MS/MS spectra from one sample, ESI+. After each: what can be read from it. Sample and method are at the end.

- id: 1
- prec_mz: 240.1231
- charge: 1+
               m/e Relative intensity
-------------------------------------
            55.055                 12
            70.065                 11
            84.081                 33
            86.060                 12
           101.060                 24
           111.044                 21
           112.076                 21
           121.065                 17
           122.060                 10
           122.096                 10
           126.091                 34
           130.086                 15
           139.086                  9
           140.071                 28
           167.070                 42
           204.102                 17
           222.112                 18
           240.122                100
Ion formula C12H18NO4+; adduct and structure open. Eluted at 0.4 min.
Peak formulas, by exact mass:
- 240.122: precursor
- 222.112: C12H16NO3+ (loss of H2O)
- 204.102: C12H14NO2+ (loss of 2 H2O)
- 167.070: C9H11O3+ (loss of C3H7NO)
- 140.071: C7H10NO2+
- 130.086: C6H12NO2+
- 126.091: C7H12NO+
- 122.096: C8H12N+
- 122.060: C7H8NO+
- 121.065: C8H9O+
- 112.076: C6H10NO+
- 111.044: C6H7O2+
- 101.060: C5H9O2+
- 86.060: C4H8NO+
- 84.081: C5H10N+
- 70.065: C4H8N+
- 55.055: C4H7+
Candidates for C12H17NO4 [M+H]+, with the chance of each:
- 14% O=C(O)C1(NCc2ccc(CO)o2)CCCC1
- 86% none of these

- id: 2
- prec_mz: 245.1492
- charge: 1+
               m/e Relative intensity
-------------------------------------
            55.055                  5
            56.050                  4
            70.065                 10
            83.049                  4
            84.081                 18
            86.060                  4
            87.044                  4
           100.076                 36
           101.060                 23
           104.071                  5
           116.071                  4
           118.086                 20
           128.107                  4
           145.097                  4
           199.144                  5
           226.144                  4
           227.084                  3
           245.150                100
Ion formula C11H21N2O4+; adduct and structure open. Eluted at 0.5 min.
Peak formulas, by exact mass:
- 245.150: precursor
- 199.144: C10H19N2O2+ (loss of CH2O2)
- 145.097: C6H13N2O2+
- 128.107: C7H14NO+
- 118.086: C5H12NO2+
- 116.071: C5H10NO2+
- 104.071: C4H10NO2+
- 101.060: C5H9O2+
- 100.076: C5H10NO+
- 87.044: C4H7O2+
- 86.060: C4H8NO+
- 84.081: C5H10N+
- 83.049: C5H7O+
- 70.065: C4H8N+
- 56.050: C3H6N+
- 55.055: C4H7+

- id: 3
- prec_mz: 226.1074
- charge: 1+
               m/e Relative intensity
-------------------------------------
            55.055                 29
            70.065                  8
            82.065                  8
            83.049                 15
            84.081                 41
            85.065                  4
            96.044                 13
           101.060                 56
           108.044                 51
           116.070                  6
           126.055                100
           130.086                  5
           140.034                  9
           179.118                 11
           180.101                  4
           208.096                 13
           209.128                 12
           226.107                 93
Ion formula C11H16NO4+; adduct and structure open. Eluted at 0.4 min.
Peak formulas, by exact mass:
- 226.107: precursor
- 208.096: C11H14NO3+ (loss of H2O)
- 140.034: C6H6NO3+ (loss of C5H10O)
- 130.086: C6H12NO2+ (loss of C5H4O2)
- 126.055: C6H8NO2+
- 116.070: C5H10NO2+
- 108.044: C6H6NO+
- 101.060: C5H9O2+
- 96.044: C5H6NO+
- 85.065: C5H9O+
- 84.081: C5H10N+
- 83.049: C5H7O+
- 82.065: C5H8N+
- 70.065: C4H8N+
- 55.055: C4H7+
Candidates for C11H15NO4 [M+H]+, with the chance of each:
- 27% 5-(3-hydroxy-2-methyl-4-oxo-1-pyridinyl)pentanoic acid, Cc1c(O)c(=O)ccn1CCCCC(=O)O
- 73% none of these

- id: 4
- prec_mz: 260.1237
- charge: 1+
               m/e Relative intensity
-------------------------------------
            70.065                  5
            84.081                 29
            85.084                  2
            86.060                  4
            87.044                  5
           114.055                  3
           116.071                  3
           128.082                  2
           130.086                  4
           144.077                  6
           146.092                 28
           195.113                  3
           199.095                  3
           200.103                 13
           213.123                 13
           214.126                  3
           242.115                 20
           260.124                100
Ion formula C10H18N3O5+; adduct and structure open. Eluted at 0.3 min.
Peak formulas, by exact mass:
- 260.124: precursor
- 242.115: C10H16N3O4+ (loss of H2O)
- 200.103: C8H14N3O3+ (loss of C2H4O2)
- 199.095: C8H13N3O3+•
- 146.092: C5H12N3O2+
- 144.077: C5H10N3O2+
- 130.086: C6H12NO2+
- 128.082: C5H10N3O+
- 116.071: C5H10NO2+
- 114.055: C5H8NO2+
- 87.044: C4H7O2+
- 86.060: C4H8NO+
- 84.081: C5H10N+
- 70.065: C4H8N+

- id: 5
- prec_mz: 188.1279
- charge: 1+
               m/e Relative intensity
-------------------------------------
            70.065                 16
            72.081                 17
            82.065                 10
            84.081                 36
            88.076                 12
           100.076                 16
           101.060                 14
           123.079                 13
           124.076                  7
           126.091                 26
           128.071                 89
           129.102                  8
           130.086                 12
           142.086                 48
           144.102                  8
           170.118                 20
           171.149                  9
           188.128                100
Likely formula C9H17NO3 ([M+H]+, ion C9H18NO3+). Eluted at 0.3 min.
Peak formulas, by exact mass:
- 188.128: precursor
- 170.118: C9H16NO2+ (loss of H2O)
- 144.102: C7H14NO2+ (loss of C2H4O)
- 142.086: C7H12NO2+ (loss of C2H6O)
- 130.086: C6H12NO2+ (loss of C3H6O)
- 128.071: C6H10NO2+ (loss of C3H8O)
- 126.091: C7H12NO+ (loss of C2H6O2)
- 124.076: C7H10NO+ (loss of C2H8O2)
- 101.060: C5H9O2+ (loss of C4H9NO)
- 100.076: C5H10NO+ (loss of C4H8O2)
- 88.076: C4H10NO+
- 84.081: C5H10N+
- 82.065: C5H8N+
- 72.081: C4H10N+
- 70.065: C4H8N+

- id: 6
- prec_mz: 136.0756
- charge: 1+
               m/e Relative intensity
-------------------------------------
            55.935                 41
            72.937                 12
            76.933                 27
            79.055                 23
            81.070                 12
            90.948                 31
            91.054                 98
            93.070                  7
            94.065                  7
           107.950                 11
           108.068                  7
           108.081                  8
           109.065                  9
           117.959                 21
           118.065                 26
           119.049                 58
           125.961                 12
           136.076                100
Ion formula C8H10NO+; adduct and structure open. Eluted at 0.6 min.
Peak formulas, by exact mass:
- 136.076: precursor
- 119.049: C8H7O+ (loss of NH3)
- 118.065: C8H8N+ (loss of H2O)
- 109.065: C7H9O+ (loss of HCN)
- 108.081: C7H10N+ (loss of CO)
- 94.065: C6H8N+ (loss of C2H2O)
- 93.070: C7H9+ (loss of HNCO)
- 91.054: C7H7+ (loss of CH3NO)
- 81.070: C6H9+ (loss of C2HNO)
- 79.055: C6H7+ (loss of C2H3NO)

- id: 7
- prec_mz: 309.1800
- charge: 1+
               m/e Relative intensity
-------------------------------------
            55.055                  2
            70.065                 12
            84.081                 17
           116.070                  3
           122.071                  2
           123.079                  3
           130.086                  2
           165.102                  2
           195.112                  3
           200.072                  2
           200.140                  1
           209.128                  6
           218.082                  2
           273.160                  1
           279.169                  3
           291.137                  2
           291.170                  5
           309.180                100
Ion formula C16H25N2O4+; adduct and structure open. Eluted at 0.6 min.
Peak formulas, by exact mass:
- 309.180: precursor
- 291.170: C16H23N2O3+ (loss of H2O)
- 279.169: C15H23N2O3+ (loss of CH2O)
- 273.160: C16H21N2O2+ (loss of 2 H2O)
- 209.128: C11H17N2O2+
- 195.112: C10H15N2O2+
- 165.102: C9H13N2O+
- 130.086: C6H12NO2+
- 116.070: C5H10NO2+
- 84.081: C5H10N+
- 70.065: C4H8N+
- 55.055: C4H7+

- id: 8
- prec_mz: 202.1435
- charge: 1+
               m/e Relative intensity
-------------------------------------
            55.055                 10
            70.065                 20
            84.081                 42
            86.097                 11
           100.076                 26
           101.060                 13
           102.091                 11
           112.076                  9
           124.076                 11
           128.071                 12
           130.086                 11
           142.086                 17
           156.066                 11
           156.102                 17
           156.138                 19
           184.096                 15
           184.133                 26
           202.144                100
Likely formula C10H19NO3 ([M+H]+, ion C10H20NO3+). Eluted at 0.4 min.
Peak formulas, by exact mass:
- 202.144: precursor
- 184.133: C10H18NO2+ (loss of H2O)
- 156.138: C9H18NO+ (loss of CH2O2)
- 156.102: C8H14NO2+ (loss of C2H6O)
- 142.086: C7H12NO2+ (loss of C3H8O)
- 130.086: C6H12NO2+ (loss of C4H8O)
- 128.071: C6H10NO2+ (loss of C4H10O)
- 124.076: C7H10NO+ (loss of C3H10O2)
- 112.076: C6H10NO+ (loss of C4H10O2)
- 102.091: C5H12NO+
- 101.060: C5H9O2+
- 100.076: C5H10NO+
- 86.097: C5H12N+
- 84.081: C5H10N+
- 70.065: C4H8N+
- 55.055: C4H7+
Candidates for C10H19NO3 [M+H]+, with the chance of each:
- 10% CC(=O)CC(C)NC(C(=O)O)C(C)C
- 90% none of these

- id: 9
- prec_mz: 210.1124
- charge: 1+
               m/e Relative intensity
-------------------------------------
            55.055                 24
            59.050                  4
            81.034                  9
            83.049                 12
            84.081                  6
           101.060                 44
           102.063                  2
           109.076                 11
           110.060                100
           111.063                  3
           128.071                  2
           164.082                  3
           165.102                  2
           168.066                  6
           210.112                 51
Ion formula C11H16NO3+; adduct and structure open. Eluted at 0.3 min.
Peak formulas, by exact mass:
- 210.112: precursor
- 168.066: C8H10NO3+ (loss of C3H6)
- 110.060: C6H8NO+
- 101.060: C5H9O2+
- 84.081: C5H10N+
- 83.049: C5H7O+
- 81.034: C5H5O+
- 59.050: C3H7O+
- 55.055: C4H7+
Candidates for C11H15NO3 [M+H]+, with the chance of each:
- 6% 5-(4-methyl-2-oxo-1-pyridinyl)pentanoic acid, Cc1ccn(CCCCC(=O)O)c(=O)c1
- 4% 5-(3-methyl-2-oxo-1-pyridinyl)pentanoic acid, Cc1cccn(CCCCC(=O)O)c1=O
- 90% none of these

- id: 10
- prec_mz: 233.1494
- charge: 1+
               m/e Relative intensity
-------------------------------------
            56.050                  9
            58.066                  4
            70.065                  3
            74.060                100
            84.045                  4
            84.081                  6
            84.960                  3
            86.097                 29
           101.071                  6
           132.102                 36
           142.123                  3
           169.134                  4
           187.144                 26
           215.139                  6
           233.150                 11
Ion formula C10H21N2O4+; adduct and structure open. Class: Carboxylic acids and derivatives. Eluted at 0.5 min.
Peak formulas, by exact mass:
- 233.150: precursor
- 215.139: C10H19N2O3+ (loss of H2O)
- 187.144: C9H19N2O2+ (loss of CH2O2)
- 132.102: C6H14NO2+
- 101.071: C4H9N2O+
- 86.097: C5H12N+
- 84.081: C5H10N+
- 74.060: C3H8NO+
- 58.066: C3H8N+
- 56.050: C3H6N+

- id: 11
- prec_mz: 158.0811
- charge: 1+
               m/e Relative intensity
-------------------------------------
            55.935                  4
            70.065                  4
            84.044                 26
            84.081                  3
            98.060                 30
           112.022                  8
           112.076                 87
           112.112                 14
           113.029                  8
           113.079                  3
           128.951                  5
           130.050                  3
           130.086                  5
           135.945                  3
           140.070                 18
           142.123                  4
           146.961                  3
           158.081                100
Ion formula C7H12NO3+; adduct and structure open. Class: Carboxylic acids and derivatives. Eluted at 0.5 min.
Peak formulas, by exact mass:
- 158.081: precursor
- 140.070: C7H10NO2+ (loss of H2O)
- 130.086: C6H12NO2+ (loss of CO)
- 112.076: C6H10NO+ (loss of CH2O2)
- 98.060: C5H8NO+ (loss of C2H4O2)
- 84.044: C4H6NO+ (loss of C3H6O2)
- 70.065: C4H8N+ (loss of C3H4O3)
Candidates, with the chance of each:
- 10% 2-(ethylamino)pentanedioic acid, CCNC(CCC(=O)O)C(=O)O as [M+H-H2O]+
- 6% 1-ethyl-5-oxopyrrolidine-2-carboxylic acid, CCN1C(=O)CCC1C(=O)O as [M+H]+
- 84% none of these

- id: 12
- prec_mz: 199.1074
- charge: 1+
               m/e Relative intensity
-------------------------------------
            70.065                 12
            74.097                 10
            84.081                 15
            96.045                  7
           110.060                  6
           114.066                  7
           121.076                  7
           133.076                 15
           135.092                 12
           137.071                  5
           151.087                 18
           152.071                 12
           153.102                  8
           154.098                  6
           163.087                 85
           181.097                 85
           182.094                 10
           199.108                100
Likely formula C9H14N2O3 ([M+H]+, ion C9H15N2O3+). Eluted at 0.4 min.
Peak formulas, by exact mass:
- 199.108: precursor
- 181.097: C9H13N2O2+ (loss of H2O)
- 163.087: C9H11N2O+ (loss of 2 H2O)
- 153.102: C8H13N2O+ (loss of CH2O2)
- 152.071: C8H10NO2+ (loss of CH5NO)
- 151.087: C8H11N2O+ (loss of CH4O2)
- 137.071: C7H9N2O+ (loss of C2H6O2)
- 135.092: C8H11N2+ (loss of CH2O2 + H2O)
- 133.076: C8H9N2+ (loss of CH6O3)
- 121.076: C7H9N2+ (loss of C2H6O3)
- 110.060: C6H8NO+ (loss of C3H7NO2)
- 96.045: C5H6NO+
- 84.081: C5H10N+
- 74.097: C4H12N+
- 70.065: C4H8N+
Candidates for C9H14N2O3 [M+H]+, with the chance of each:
- 8% 2-Methyl-3-(2',3',4'-trihydroxybutyl)pyrazine, Cc1nccnc1CC(O)C(O)CO
- 4% 4-(6-methylpyrazin-2-yl)butane-1,2,3-triol, Cc1cncc(CC(O)C(O)CO)n1
- 88% none of these

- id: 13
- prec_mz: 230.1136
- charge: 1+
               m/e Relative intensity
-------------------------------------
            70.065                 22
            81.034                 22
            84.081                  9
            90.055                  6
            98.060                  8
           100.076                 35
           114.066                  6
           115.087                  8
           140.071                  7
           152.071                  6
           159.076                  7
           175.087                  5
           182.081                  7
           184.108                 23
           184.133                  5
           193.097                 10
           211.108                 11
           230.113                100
Ion formula C9H16N3O4+; adduct and structure open. Eluted at 0.4 min.
Peak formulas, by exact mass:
- 230.113: precursor
- 184.108: C8H14N3O2+ (loss of CH2O2)
- 159.076: C6H11N2O3+ (loss of C3H5NO)
- 152.071: C8H10NO2+ (loss of CH6N2O2)
- 140.071: C7H10NO2+ (loss of C2H6N2O2)
- 115.087: C5H11N2O+
- 114.066: C4H8N3O+
- 100.076: C5H10NO+
- 98.060: C5H8NO+
- 90.055: C3H8NO2+
- 84.081: C5H10N+
- 81.034: C5H5O+
- 70.065: C4H8N+

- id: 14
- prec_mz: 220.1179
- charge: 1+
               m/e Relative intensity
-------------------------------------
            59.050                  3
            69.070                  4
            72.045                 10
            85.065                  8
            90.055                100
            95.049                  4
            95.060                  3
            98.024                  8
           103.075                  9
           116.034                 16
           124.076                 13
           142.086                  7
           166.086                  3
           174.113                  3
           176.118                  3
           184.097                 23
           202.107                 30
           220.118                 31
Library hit: pantothenic acid; C9H17NO5; [M+H]+; CC(C)(CO)C(O)C(=O)NCCC(=O)O. Compound class: Organic oxygen compounds / Organooxygen compounds. Eluted at 0.5 min.
Peak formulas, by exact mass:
- 220.118: precursor
- 202.107: C9H16NO4+ (loss of H2O)
- 184.097: C9H14NO3+ (loss of 2 H2O)
- 174.113: C8H16NO3+ (loss of CH2O2)
- 166.086: C9H12NO2+ (loss of 3 H2O)
- 142.086: C7H12NO2+ (loss of C2H6O3)
- 124.076: C7H10NO+ (loss of C2H8O4)
- 116.034: C4H6NO3+ (piece *C(=O)NCCC(=O)O)
- 103.075: C5H11O2+ (piece *C(O)C(C)(C)CO)
- 98.024: C4H4NO2+
- 95.049: C6H7O+
- 90.055: C3H8NO2+
- 85.065: C5H9O+
- 72.045: C3H6NO+
- 69.070: C5H9+
- 59.050: C3H7O+

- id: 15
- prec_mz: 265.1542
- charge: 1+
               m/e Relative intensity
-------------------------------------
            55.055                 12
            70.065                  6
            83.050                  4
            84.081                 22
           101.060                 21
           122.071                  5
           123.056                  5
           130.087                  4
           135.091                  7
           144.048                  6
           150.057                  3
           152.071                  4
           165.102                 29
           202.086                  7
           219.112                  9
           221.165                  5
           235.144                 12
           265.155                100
Ion formula C14H21N2O3+; adduct and structure open. This ion alone may not settle the call. Eluted at 0.4 min.
Peak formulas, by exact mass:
- 265.155: precursor
- 235.144: C13H19N2O2+ (loss of CH2O)
- 221.165: C13H21N2O+ (loss of CO2)
- 219.112: C12H15N2O2+ (loss of C2H6O)
- 202.086: C12H12NO2+ (loss of C2H9NO)
- 165.102: C9H13N2O+
- 152.071: C8H10NO2+
- 135.091: C8H11N2+
- 130.087: C6H12NO2+
- 123.056: C6H7N2O+
- 101.060: C5H9O2+
- 84.081: C5H10N+
- 83.050: C5H7O+
- 70.065: C4H8N+
- 55.055: C4H7+

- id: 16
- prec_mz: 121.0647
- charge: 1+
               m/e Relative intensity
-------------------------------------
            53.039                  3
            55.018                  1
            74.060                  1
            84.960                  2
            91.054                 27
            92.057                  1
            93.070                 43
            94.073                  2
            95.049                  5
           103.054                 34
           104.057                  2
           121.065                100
Ion formula C8H9O+; adduct and structure open. Eluted at 0.4 min.
Peak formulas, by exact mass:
- 121.065: precursor
- 103.054: C8H7+ (loss of H2O)
- 95.049: C6H7O+ (loss of C2H2)
- 93.070: C7H9+ (loss of CO)
- 91.054: C7H7+ (loss of CH2O)
- 53.039: C4H5+ (loss of C4H4O)

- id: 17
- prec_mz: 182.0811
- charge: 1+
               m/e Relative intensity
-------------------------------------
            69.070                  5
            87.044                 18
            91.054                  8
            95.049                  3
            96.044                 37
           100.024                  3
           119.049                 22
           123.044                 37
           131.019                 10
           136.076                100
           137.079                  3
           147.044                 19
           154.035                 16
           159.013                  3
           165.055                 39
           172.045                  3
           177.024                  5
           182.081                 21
Level 3: C9H11NO3 | [M+H]+ | Tyrosine or isomer | NC(Cc1ccc(O)cc1)C(=O)O. Class: Organic acids and derivatives > Carboxylic acids and derivatives. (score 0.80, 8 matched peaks). Eluted at 0.3 min.
Peak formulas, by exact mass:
- 182.081: precursor
- 165.055: C9H9O3+ (loss of NH3)
- 147.044: C9H7O2+ (loss of H2O + NH3)
- 136.076: C8H10NO+ (loss of CH2O2)
- 123.044: C7H7O2+ (loss of C2H5NO)
- 119.049: C8H7O+ (loss of CH5NO2)
- 95.049: C6H7O+ (loss of C3H5NO2)
- 91.054: C7H7+ (loss of C2H5NO3)

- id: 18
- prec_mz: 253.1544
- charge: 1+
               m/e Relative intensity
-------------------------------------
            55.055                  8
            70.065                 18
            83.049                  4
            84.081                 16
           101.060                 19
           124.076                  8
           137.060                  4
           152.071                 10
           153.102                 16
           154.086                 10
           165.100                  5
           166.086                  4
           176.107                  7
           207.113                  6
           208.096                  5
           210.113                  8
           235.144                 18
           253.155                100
Tentative composition C13H21N2O3+. Eluted at 0.5 min.
Peak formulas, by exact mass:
- 253.155: precursor
- 235.144: C13H19N2O2+ (loss of H2O)
- 210.113: C11H16NO3+ (loss of C2H5N)
- 208.096: C11H14NO3+ (loss of C2H7N)
- 207.113: C11H15N2O2+ (loss of C2H6O)
- 176.107: C11H14NO+ (loss of C2H7NO2)
- 166.086: C9H12NO2+ (loss of C4H9NO)
- 154.086: C8H12NO2+ (loss of C5H9NO)
- 153.102: C8H13N2O+
- 152.071: C8H10NO2+
- 137.060: C8H9O2+
- 124.076: C7H10NO+
- 101.060: C5H9O2+
- 84.081: C5H10N+
- 83.049: C5H7O+
- 70.065: C4H8N+
- 55.055: C4H7+
Candidates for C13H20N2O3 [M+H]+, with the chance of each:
- 19% NCCCCNC(Cc1ccc(O)cc1)C(=O)O
- 81% none of these

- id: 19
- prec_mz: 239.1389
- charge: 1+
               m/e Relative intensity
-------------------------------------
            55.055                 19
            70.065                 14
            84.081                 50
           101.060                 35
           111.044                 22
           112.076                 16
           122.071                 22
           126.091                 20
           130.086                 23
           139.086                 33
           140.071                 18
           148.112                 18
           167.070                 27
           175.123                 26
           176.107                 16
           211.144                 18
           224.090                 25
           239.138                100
Tentative composition C12H19N2O3+. Eluted at 0.4 min.
Peak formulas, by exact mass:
- 239.138: precursor
- 211.144: C11H19N2O2+ (loss of CO)
- 176.107: C11H14NO+ (loss of CH5NO2)
- 175.123: C11H15N2+ (loss of CH2O2 + H2O)
- 167.070: C9H11O3+ (loss of C3H8N2)
- 148.112: C10H14N+ (loss of C2H5NO3)
- 140.071: C7H10NO2+ (loss of C5H9NO)
- 139.086: C7H11N2O+
- 130.086: C6H12NO2+
- 126.091: C7H12NO+
- 112.076: C6H10NO+
- 111.044: C6H7O2+
- 101.060: C5H9O2+
- 84.081: C5H10N+
- 70.065: C4H8N+
- 55.055: C4H7+

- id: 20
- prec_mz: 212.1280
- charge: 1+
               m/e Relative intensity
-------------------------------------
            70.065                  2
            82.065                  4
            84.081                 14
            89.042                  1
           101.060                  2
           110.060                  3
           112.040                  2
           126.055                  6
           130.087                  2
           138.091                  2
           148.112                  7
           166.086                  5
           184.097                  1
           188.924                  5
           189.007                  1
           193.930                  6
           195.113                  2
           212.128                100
Tentative composition C11H18NO3+. Eluted at 0.6 min.
Peak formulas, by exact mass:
- 212.128: precursor
- 184.097: C9H14NO3+ (loss of C2H4)
- 166.086: C9H12NO2+ (loss of C2H6O)
- 148.112: C10H14N+ (loss of CH2O2 + H2O)
- 138.091: C8H12NO+ (loss of C3H6O2)
- 130.087: C6H12NO2+ (loss of C5H6O)
- 126.055: C6H8NO2+ (loss of C5H10O)
- 112.040: C5H6NO2+
- 110.060: C6H8NO+
- 101.060: C5H9O2+
- 84.081: C5H10N+
- 82.065: C5H8N+
- 70.065: C4H8N+

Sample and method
Species: Rattus norvegicus
Instrument: Q Exactive
Preparation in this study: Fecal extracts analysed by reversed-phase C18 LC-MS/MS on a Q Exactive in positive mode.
Sample metadata: treatment: prebiotic diet; material: feces
Title: ONR Primary - Rat - fecal
Repository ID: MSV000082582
